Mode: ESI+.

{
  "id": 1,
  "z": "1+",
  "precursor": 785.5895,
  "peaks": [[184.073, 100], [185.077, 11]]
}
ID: No confident match or formula. Retention 50.4 min.

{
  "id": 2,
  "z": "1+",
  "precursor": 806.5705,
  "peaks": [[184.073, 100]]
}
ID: Fragments are those of a phosphatidylcholine. Mass fits PC 38:6, C46H80NO8P, as [M+H]+. Retention 51.3 min.
Annotated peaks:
184.073 = C5H15NO4P+

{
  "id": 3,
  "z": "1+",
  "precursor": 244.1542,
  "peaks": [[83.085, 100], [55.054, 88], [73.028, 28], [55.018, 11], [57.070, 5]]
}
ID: Composition C12H22NO4+; not identified further. Retention 51.6 min.
Annotated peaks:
55.018 = C3H3O+
55.054 = C4H7+
57.070 = C4H9+
73.028 = C3H5O2+
83.085 = C6H11+

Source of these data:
Source: Homo sapiens
Instrument: Orbitrap Eclipse
This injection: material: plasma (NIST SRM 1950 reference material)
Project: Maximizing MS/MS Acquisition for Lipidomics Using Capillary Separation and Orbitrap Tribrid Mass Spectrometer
Tags: lipidomics, nanoLC, tribrid instrument
Repository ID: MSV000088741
